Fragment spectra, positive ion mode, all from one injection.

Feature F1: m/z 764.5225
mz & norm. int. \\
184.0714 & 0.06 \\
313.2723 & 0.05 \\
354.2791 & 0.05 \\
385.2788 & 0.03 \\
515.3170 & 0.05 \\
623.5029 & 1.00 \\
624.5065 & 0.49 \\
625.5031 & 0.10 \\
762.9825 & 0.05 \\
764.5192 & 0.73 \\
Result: Peaks explained: 354.2791 C24H36NO+, 313.2723 C19H37O3+. Composition C43H75NO8P+; not identified further. Retention 498 s.

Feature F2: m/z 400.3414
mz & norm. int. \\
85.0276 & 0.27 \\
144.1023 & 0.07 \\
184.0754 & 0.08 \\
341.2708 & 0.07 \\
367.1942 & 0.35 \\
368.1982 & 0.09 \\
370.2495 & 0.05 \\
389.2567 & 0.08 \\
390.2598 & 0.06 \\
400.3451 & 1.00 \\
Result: Peaks explained: 144.1023 C7H14NO2+, 85.0276 C4H5O2+. Lipid: CAR 16:0 (C23H45NO4, [M+H]+). Retention 532 s.

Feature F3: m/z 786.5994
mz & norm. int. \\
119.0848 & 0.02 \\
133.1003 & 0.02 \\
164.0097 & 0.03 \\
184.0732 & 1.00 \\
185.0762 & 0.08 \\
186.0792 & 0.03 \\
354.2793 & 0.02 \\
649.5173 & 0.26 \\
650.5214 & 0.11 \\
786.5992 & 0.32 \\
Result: [M+H]+ of PC 36:2, C44H84NO8P (rule-based lipid annotation). Retention 560 s.

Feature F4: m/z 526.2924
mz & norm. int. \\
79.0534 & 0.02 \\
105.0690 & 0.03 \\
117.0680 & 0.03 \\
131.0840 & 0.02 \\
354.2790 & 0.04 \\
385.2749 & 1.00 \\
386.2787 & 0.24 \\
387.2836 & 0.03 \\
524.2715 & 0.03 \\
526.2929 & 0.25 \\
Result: Fragments are those of a lysophosphatidylethanolamine. Mass fits LPE 22:6, C27H44NO7P, as [M+H]+. Retention 487 s.

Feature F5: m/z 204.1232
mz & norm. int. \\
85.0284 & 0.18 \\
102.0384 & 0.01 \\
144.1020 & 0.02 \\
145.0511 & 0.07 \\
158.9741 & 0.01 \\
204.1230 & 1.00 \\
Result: Fragment formulas: 144.1020 C7H14NO2+, 85.0284 C4H5O2+. Composition C9H18NO4+; not identified further. Retention 20 s.

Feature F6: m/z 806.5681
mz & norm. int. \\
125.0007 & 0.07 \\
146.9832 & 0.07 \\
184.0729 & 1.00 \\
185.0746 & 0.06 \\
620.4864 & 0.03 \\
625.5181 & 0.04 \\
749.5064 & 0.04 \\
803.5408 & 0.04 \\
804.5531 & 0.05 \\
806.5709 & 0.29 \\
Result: Main product ions: 184.0729 C5H15NO4P+, 146.9832 C4H4O4P+. Likely formula C46H80NO8P ([M+H]+, ion C46H81NO8P+). Class: Glycerophospholipids. Retention 608 s.

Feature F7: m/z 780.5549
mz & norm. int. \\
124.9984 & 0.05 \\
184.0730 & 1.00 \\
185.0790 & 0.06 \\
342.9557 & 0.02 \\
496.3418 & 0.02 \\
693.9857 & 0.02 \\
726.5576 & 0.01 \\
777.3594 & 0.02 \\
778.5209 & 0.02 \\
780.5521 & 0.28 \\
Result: PC 36:5, C44H78NO8P, [M+H]+; phosphatidylcholine by its class-specific fragments. Retention 515 s.

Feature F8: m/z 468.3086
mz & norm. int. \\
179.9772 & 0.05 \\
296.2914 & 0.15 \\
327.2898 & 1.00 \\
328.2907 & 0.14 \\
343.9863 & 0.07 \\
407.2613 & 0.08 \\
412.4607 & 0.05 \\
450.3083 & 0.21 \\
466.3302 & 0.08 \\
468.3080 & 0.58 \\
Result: lysophosphatidylethanolamine; LPE 17:0; C22H46NO7P; [M+H]+. Retention 528 s.

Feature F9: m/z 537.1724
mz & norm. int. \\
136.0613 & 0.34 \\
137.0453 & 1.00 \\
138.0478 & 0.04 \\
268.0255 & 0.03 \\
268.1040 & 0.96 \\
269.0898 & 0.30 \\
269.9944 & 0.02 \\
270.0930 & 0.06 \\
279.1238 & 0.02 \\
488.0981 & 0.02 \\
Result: Fragments: 269.0898 C11H9N8O+, 137.0453 C5H5N4O+, 136.0613 C5H6N5+. Composition C20H25N8O10+; not identified further. Class: Purine nucleosides. Retention 65 s.
Candidates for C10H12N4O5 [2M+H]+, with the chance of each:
- 30% Inosine, O=c1nc[nH]c2c1ncn2C1OC(CO)C(O)C1O
- 70% other

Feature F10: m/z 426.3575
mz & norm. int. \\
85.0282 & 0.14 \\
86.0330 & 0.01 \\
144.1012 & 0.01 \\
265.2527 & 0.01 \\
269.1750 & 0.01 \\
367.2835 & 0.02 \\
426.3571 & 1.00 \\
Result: Fragment formulas: 367.2835 C22H39O4+, 144.1012 C7H14NO2+, 85.0282 C4H5O2+. [M+H]+ of CAR 18:1, C25H47NO4 (rule-based lipid annotation). Retention 540 s.

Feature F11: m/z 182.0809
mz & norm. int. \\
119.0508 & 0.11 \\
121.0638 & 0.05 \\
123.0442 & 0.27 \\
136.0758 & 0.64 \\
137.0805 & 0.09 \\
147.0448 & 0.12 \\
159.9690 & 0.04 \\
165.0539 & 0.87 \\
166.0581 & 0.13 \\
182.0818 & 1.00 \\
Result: The precursor loses H3N (ammonia) to 165.0539, CH2O2 (formic acid (or H2O + CO)) to 136.0758. Marker ions: 136.0758 tyrosine immonium. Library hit: Tyrosine; C9H11NO3; [M+H]+; NC(Cc1ccc(O)cc1)C(=O)O. Retention 23 s.

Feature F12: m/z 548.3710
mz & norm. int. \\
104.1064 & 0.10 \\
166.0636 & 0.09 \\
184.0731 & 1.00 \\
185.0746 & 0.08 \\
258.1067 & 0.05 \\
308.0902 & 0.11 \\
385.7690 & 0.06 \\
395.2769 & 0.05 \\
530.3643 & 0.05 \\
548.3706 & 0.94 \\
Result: Fragments: 308.0902 C11H19NO7P+, 184.0731 C5H15NO4P+, 166.0636 C5H13NO3P+, 104.1064 C5H14NO+. Fragments are those of a lysophosphatidylcholine. Mass fits LPC 20:2, C28H54NO7P, as [M+H]+. Retention 534 s.

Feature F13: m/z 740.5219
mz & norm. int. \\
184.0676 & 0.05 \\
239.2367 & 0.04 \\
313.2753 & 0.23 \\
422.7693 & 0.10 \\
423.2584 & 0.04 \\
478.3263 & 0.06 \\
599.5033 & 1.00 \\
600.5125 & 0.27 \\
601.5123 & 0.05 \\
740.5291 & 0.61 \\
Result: Peaks explained: 600.5125 C35H71NO4P+, 599.5033 C39H67O4+, 478.3263 C24H49NO6P+, 239.2367 C16H31O+. Level 4: C41H75NO8P+. Retention 622 s.

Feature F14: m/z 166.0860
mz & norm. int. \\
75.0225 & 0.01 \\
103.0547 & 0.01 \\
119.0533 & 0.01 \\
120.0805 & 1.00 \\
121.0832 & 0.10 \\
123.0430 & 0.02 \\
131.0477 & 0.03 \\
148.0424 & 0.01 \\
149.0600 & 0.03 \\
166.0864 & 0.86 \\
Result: Best structure, with high confidence: Phenylalanine, NC(Cc1ccccc1)C(=O)O (C9H11NO2, [M+H]+). Retention 30 s.
Candidates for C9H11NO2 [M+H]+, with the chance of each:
- 93% Phenylalanine, NC(Cc1ccccc1)C(=O)O
- 7% other

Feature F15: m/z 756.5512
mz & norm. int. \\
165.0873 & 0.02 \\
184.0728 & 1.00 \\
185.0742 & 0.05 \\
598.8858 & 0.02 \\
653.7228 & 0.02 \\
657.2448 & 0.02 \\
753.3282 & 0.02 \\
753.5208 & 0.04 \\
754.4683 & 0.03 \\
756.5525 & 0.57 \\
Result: Fragments are those of a phosphatidylcholine. Mass fits PC 34:3, C42H78NO8P, as [M+H]+. Retention 571 s.

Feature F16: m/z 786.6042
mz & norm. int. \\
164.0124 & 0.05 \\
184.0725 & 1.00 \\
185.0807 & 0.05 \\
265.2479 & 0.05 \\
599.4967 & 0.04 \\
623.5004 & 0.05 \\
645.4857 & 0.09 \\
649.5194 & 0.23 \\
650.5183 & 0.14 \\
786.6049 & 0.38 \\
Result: Peaks explained: 645.4857 C36H70O7P+, 184.0725 C5H15NO4P+. PC 36:2, C44H84NO8P, [M+H]+; phosphatidylcholine by its class-specific fragments. Retention 515 s.

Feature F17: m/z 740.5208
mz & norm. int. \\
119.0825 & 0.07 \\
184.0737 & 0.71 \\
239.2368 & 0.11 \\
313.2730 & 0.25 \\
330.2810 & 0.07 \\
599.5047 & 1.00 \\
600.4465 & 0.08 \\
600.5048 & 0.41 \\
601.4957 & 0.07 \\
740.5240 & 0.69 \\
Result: Fragment formulas: 599.5047 C39H67O4+, 313.2730 C19H37O3+, 239.2368 C16H31O+, 184.0737 C5H15NO4P+. Composition C41H75NO8P+; not identified further. Retention 679 s.

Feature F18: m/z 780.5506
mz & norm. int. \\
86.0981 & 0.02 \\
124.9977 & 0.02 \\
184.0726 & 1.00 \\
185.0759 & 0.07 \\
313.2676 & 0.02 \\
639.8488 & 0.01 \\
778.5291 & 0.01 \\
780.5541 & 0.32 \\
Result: [M+H]+ of PC 36:5, C44H78NO8P (rule-based lipid annotation). Retention 552 s.

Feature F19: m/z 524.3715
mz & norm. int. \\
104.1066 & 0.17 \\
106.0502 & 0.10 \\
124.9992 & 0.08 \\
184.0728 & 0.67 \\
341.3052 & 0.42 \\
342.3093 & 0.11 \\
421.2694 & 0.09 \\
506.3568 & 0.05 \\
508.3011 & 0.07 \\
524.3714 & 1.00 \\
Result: Main product ions: 341.3052 C21H41O3+, 184.0728 C5H15NO4P+, 104.1066 C5H14NO+. Lipid: LPC 18:0 (C26H54NO7P, [M+H]+). Retention 562 s.

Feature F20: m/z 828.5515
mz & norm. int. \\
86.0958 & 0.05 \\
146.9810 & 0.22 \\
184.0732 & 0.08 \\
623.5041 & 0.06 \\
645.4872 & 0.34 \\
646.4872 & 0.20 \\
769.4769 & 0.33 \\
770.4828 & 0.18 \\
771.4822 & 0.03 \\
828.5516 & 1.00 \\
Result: Main product ions: 769.4769 C43H71NaO8P+, 146.9810 C2H5NaO4P+, 86.0958 C5H12N+. Composition C46H80NNaO8P+; not identified further. Retention 617 s.

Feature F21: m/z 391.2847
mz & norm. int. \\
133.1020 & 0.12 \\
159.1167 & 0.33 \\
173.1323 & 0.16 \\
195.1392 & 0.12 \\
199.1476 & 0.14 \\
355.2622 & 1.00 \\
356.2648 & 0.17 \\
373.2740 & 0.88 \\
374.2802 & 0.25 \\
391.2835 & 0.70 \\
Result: Peaks explained: 373.2740 C24H37O3+, 355.2622 C24H35O2+, 199.1476 C15H19+, 173.1323 C13H17+, 159.1167 C12H15+, 133.1020 C10H13+. Composition C24H39O4+; not identified further. Retention 389 s.

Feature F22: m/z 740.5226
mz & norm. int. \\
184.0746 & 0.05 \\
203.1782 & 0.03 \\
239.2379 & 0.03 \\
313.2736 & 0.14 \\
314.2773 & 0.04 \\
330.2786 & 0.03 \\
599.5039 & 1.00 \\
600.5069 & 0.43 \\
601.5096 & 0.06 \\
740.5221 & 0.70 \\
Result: Main product ions: 599.5039 C39H67O4+, 313.2736 C19H37O3+. Level 3: PE 36:4 | C41H74NO8P | [M+H]+. Retention 647 s.

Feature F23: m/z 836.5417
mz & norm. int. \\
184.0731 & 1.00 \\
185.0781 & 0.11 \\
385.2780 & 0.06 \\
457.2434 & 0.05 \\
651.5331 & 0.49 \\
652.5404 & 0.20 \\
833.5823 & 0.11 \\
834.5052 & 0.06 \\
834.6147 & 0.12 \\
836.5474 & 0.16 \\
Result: [M+H]+ of PS 40:6, C46H78NO10P (rule-based lipid annotation). Retention 604 s.

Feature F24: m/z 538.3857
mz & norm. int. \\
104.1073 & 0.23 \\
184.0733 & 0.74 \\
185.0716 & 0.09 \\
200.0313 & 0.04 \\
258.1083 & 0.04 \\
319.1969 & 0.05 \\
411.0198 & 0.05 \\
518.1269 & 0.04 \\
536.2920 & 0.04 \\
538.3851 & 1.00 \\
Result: Main product ions: 258.1083 C8H21NO6P+, 200.0313 C4H11NO6P+, 184.0733 C5H15NO4P+, 104.1073 C5H14NO+. [M+H]+ of LPC 19:0, C27H56NO7P (rule-based lipid annotation). Retention 580 s.

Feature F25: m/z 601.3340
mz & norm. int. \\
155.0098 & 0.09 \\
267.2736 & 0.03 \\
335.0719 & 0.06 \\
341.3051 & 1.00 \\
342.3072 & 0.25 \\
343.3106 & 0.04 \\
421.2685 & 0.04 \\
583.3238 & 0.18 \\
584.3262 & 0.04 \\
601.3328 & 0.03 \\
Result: Fragment formulas: 583.3238 C27H52O11P+, 341.3051 C21H41O3+, 335.0719 C9H20O11P+, 155.0098 C3H8O5P+. [M+H]+ of LPI 18:0, C27H53O12P. Retention 562 s.

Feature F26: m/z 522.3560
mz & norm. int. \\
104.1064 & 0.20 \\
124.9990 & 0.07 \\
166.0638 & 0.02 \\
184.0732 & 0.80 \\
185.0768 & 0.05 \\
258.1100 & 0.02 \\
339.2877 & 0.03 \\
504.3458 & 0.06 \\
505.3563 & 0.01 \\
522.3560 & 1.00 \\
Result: Fragments: 504.3458 C26H51NO6P+, 184.0732 C5H15NO4P+, 124.9990 C2H6O4P+, 104.1064 C5H14NO+. Lipid: LPC 18:1 (C26H52NO7P, [M+H]+). Retention 518 s.

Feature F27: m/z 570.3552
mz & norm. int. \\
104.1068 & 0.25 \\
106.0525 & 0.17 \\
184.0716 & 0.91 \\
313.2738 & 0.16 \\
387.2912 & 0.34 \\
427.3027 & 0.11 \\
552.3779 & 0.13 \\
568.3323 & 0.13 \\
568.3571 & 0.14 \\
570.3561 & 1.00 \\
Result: Main product ions: 313.2738 C19H37O3+, 104.1068 C5H14NO+. Lipid: LPC 22:5 (C30H52NO7P, [M+H]+). Retention 518 s.

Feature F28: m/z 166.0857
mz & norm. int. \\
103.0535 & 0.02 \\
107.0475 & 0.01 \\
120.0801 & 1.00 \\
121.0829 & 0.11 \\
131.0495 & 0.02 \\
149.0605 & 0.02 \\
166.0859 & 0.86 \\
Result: Main product ions: 149.0605 C9H9O2+, 131.0495 C9H7O+, 120.0801 C8H10N+, 103.0535 C8H7+. [M+H]+ of Phenylalanine (C9H11NO2); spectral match. NC(Cc1ccccc1)C(=O)O. Retention 60 s.

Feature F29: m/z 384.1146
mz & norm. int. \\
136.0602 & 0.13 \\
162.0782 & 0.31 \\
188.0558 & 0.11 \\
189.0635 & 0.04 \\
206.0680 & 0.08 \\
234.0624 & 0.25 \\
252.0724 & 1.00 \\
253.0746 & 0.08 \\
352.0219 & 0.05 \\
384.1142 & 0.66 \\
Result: Main product ions: 234.0624 C9H8N5O3+, 136.0602 C4H10NO4+. Level 3: C14H17N5O8 | [M+H]+ | S-N6-succinyladenosine or isomer | O=C(O)CC(Nc1ncnc2c1ncn2C1OC(CO)C(O)C1O)C(=O)O. Retention 195 s.

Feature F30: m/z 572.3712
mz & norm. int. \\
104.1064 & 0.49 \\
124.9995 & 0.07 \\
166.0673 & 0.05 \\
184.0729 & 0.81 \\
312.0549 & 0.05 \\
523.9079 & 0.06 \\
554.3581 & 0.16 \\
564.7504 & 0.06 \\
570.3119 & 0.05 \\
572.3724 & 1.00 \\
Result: Peaks explained: 554.3581 C30H53NO6P+, 184.0729 C5H15NO4P+, 124.9995 C2H6O4P+, 104.1064 C5H14NO+. Fragments are those of a lysophosphatidylcholine. Mass fits LPC 22:4, C30H54NO7P, as [M+H]+. Retention 528 s.

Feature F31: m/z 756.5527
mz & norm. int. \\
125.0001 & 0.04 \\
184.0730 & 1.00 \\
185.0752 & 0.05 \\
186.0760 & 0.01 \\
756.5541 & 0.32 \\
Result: Likely formula C42H78NO8P ([M+H]+, ion C42H79NO8P+). Class: Glycerophospholipids. Retention 645 s.

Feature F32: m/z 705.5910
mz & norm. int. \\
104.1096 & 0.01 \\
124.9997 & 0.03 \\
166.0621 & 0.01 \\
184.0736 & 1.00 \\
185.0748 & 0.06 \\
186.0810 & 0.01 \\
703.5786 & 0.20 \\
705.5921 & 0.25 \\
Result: SM 34:0;O2, C39H81N2O6P, [M+H]+; sphingomyelin by its class-specific fragments. Only the total of carbons and double bonds is known. Retention 650 s.

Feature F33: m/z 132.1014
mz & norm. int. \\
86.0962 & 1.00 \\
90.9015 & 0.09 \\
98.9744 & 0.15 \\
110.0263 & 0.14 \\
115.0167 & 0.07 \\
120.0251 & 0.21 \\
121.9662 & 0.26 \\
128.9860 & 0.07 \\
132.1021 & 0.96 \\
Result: Likely formula C6H13NO2 ([M+H]+, ion C6H14NO2+). Retention 223 s.
Candidates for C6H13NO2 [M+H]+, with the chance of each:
- 18% Isoleucine, CCC(C)C(N)C(=O)O
- 5% Leucine, CC(C)CC(N)C(=O)O
- 77% other

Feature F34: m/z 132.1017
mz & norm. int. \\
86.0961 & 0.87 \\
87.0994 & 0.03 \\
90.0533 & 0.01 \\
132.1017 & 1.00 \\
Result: Likely formula C6H13NO2 ([M+H]+, ion C6H14NO2+). Retention 20 s.
Candidates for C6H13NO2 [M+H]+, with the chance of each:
- 8% 2-(propylamino)propanoic acid, CCCNC(C)C(=O)O
- 8% Leucine, CC(C)CC(N)C(=O)O
- 84% other

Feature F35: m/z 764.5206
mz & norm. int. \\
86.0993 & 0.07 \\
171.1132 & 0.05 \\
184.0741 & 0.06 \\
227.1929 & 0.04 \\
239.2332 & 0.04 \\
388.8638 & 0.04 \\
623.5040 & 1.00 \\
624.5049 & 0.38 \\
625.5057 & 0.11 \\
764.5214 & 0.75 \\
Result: Composition C43H75NO8P+; not identified further. Retention 460 s.

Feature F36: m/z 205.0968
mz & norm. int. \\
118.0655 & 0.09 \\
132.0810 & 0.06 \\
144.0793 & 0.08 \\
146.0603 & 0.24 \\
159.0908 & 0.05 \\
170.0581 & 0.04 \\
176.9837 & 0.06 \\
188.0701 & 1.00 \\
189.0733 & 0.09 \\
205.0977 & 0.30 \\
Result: Fragments: 188.0701 C11H10NO2+, 159.0908 C10H11N2+, 146.0603 C9H8NO+, 132.0810 C9H10N+, 118.0655 C8H8N+. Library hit: Tryptophan; C11H12N2O2; [M+H]+; C(N)(Cc1c[nH]c2ccccc12)C(=O)O. Ambiguous: O=C(O)CNCc1c[nH]c2ccccc12 fits too. Retention 160 s.

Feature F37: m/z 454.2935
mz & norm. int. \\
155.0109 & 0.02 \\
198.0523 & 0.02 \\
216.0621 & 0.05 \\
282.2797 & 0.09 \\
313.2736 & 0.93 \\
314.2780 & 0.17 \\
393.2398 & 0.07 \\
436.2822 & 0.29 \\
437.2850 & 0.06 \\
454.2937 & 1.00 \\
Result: Fragments: 436.2822 C21H43NO6P+, 393.2398 C19H38O6P+, 313.2736 C19H37O3+, 282.2797 C18H36NO+, 216.0621 C5H15NO6P+. Lipid: LPE 16:0 (C21H44NO7P, [M+H]+). Retention 505 s.

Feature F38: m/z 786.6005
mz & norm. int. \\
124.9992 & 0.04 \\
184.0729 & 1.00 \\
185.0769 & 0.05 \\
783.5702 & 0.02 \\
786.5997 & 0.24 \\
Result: Composition C44H85NO8P+; not identified further. Retention 656 s.

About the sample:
Sample origin: Mus musculus
Mass spectrometer: maXis
Title: CalTech murine model autism study
Keywords: mouse, autism, fecal, brain, placenta, intestine
Repository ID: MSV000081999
